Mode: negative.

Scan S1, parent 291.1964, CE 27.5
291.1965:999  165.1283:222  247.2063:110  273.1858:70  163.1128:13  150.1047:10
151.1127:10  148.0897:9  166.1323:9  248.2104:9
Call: C18H27O3-; most likely C18H28O3 as [M-H]-. No structure assigned. Confidence 0.99.
Assigned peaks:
  291.1965 C18H27O3- (precursor)
  165.1283 C11H17O-
  163.1128 C11H15O-
  151.1127 C10H15O-
Candidates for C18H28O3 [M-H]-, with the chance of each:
  8-[3-oxo-2-[(E)-pent-2-enyl]cyclopenten-1-yl]octanoic acid, CCC=CCC1=C(CCCCCCCC(=O)O)CCC1=O 28%
  10-OPDA, CCC=CCC1C=CC(=O)C1CCCCCCCC(=O)O 12%
  CCCCC=CC1CCC(=O)C1CC=CCCCC(=O)O 4%
  something else 56%

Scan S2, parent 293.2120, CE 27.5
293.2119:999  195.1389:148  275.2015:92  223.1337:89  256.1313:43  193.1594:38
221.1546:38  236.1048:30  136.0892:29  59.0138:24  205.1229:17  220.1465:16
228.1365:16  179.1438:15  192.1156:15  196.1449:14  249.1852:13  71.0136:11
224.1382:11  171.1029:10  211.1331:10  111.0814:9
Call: Composition C18H29O3-; not identified further. Confidence 1.00.
Assigned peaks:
  293.2119 C18H29O3- (precursor)
  223.1337 C13H19O3- (C5H10 lost)
  221.1546 C14H21O2- (C4H8O lost)
  195.1389 C12H19O2- (C6H10O lost)
  193.1594 C13H21O-
  192.1156 C12H16O2-•
  179.1438 C12H19O-
  171.1029 C9H15O3-
  136.0892 C9H12O-•
  111.0814 C7H11O-
  71.0136 C3H3O2-
  59.0138 C2H3O2-

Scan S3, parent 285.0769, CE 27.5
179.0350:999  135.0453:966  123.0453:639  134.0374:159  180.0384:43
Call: C16H13O5-; most likely C16H14O5 as [M-H]-. No structure assigned. Confidence 1.00.
Assigned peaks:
  179.0350 C9H7O4-
  135.0453 C8H7O2-
  134.0374 C8H6O2-•
  123.0453 C7H7O2-
Candidates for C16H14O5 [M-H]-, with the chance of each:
  O=C(C=Cc1ccc(O)c(O)c1)OCc1ccc(O)cc1 (in silico) 18%
  something else 82%

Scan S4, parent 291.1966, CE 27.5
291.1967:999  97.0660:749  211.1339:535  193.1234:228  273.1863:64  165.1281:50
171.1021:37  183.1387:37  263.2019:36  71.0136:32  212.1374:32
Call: Composition C18H27O3-; not identified further. Confidence 0.99.
Assigned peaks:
  291.1967 C18H27O3- (precursor)
  273.1863 C18H25O2- (H2O lost)
  263.2019 C17H27O2- (CO lost)
  211.1339 C12H19O3- (C6H8 lost)
  193.1234 C12H17O2- (C6H10O lost)
  183.1387 C11H19O2-
  165.1281 C11H17O-
  97.0660 C6H9O-
  71.0136 C3H3O2-

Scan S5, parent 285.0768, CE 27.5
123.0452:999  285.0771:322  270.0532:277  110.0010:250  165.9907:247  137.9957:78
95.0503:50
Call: C16H13O5-; most likely C16H14O5 as [M-H]-. No structure assigned. Confidence 0.84.
Assigned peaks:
  285.0771 C16H13O5- (precursor)
  123.0452 C7H7O2-
  95.0503 C6H7O-

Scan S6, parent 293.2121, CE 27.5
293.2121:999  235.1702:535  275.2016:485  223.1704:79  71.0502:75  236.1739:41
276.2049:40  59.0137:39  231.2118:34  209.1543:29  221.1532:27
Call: Composition C18H29O3-; not identified further. Likely class: Fatty Acyls. Confidence 1.00.
Assigned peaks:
  293.2121 C18H29O3- (precursor)
  275.2016 C18H27O2- (H2O lost)
  235.1702 C15H23O2- (C3H6O lost)
  231.2118 C17H27- (CH2O3 lost)
  223.1704 C14H23O2- (C4H6O lost)
  71.0502 C4H7O-
  59.0137 C2H3O2-

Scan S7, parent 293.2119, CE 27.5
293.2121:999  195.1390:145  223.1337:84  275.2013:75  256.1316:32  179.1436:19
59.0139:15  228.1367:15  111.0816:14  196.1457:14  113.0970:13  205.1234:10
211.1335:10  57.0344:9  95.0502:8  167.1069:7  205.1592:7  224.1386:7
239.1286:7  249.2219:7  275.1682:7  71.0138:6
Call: Composition C18H29O3-; not identified further. Confidence 1.00.
Assigned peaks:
  293.2121 C18H29O3- (precursor)
  223.1337 C13H19O3- (C5H10 lost)
  205.1234 C13H17O2- (C5H12O lost)
  195.1390 C12H19O2- (C6H10O lost)
  113.0970 C7H13O-
  111.0816 C7H11O-
  95.0502 C6H7O-
  71.0138 C3H3O2-
  59.0139 C2H3O2-
  57.0344 C3H5O-

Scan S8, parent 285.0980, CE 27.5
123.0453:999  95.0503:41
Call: C13H17O7-; most likely C13H18O7 as [M-H]-. No structure assigned. Confidence 0.98.
Assigned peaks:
  123.0453 C7H7O2-
  95.0503 C6H7O-
Candidates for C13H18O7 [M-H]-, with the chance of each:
  OCC1OC(OCc2cccc(O)c2)C(O)C(O)C1O 4%
  Gastrodin, OCc1ccc(OC2OC(CO)C(O)C(O)C2O)cc1 4%
  OCc1cccc(OC2C(O)OC(CO)C(O)C2O)c1 3%
  something else 89%

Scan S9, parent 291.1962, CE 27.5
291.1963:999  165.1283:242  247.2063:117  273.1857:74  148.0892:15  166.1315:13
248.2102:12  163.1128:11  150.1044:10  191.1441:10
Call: C18H27O3-; most likely C18H28O3 as [M-H]-. No structure assigned. Confidence 0.99.
Assigned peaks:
  291.1963 C18H27O3- (precursor)
  191.1441 C13H19O-
  165.1283 C11H17O-
  163.1128 C11H15O-
Candidates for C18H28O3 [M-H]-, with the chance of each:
  8-[3-oxo-2-[(E)-pent-2-enyl]cyclopenten-1-yl]octanoic acid, CCC=CCC1=C(CCCCCCCC(=O)O)CCC1=O 28%
  10-OPDA, CCC=CCC1C=CC(=O)C1CCCCCCCC(=O)O 12%
  CCCCC=CC1CCC(=O)C1CC=CCCCC(=O)O 4%
  something else 56%

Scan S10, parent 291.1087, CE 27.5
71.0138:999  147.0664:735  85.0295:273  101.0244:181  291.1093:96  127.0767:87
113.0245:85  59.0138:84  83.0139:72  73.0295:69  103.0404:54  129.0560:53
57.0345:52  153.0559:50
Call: C12H19O8-; most likely C12H20O8 as [M-H]-. No structure assigned. Confidence 0.98.
Assigned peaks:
  291.1093 C12H19O8- (precursor)
  153.0559 C8H9O3-
  147.0664 C6H11O4-
  129.0560 C6H9O3-
  127.0767 C7H11O2-
  113.0245 C5H5O3-
  103.0404 C4H7O3-
  101.0244 C4H5O3-
  85.0295 C4H5O2-
  83.0139 C4H3O2-
  73.0295 C3H5O2-
  71.0138 C3H3O2-
  59.0138 C2H3O2-
  57.0345 C3H5O-

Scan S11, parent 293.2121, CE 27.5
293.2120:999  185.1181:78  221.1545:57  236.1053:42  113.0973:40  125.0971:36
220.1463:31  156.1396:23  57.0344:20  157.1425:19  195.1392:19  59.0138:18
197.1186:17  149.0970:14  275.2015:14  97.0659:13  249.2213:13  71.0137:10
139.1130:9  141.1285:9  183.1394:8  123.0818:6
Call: Composition C18H29O3-; not identified further. Confidence 1.00.
Assigned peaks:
  293.2120 C18H29O3- (precursor)
  221.1545 C14H21O2- (C4H8O lost)
  197.1186 C11H17O3- (C7H12 lost)
  195.1392 C12H19O2- (C6H10O lost)
  185.1181 C10H17O3-
  183.1394 C11H19O2-
  149.0970 C10H13O-
  141.1285 C9H17O-
  139.1130 C9H15O-
  125.0971 C8H13O-
  123.0818 C8H11O-
  113.0973 C7H13O-
  97.0659 C6H9O-
  71.0137 C3H3O2-
  59.0138 C2H3O2-
  57.0344 C3H5O-

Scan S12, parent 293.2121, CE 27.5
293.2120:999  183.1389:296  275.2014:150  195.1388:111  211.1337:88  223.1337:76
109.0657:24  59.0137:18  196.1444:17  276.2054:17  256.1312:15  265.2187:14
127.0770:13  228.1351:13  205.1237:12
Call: Composition C18H29O3-; not identified further. Confidence 1.00.
Assigned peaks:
  293.2120 C18H29O3- (precursor)
  265.2187 C17H29O2- (CO lost)
  223.1337 C13H19O3- (C5H10 lost)
  205.1237 C13H17O2- (C5H12O lost)
  195.1388 C12H19O2- (C6H10O lost)
  183.1389 C11H19O2-
  127.0770 C7H11O2-
  109.0657 C7H9O-
  59.0137 C2H3O2-

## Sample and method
Species named by the depositors: Bletilla striata
Acquired on: Q Exactive
Title: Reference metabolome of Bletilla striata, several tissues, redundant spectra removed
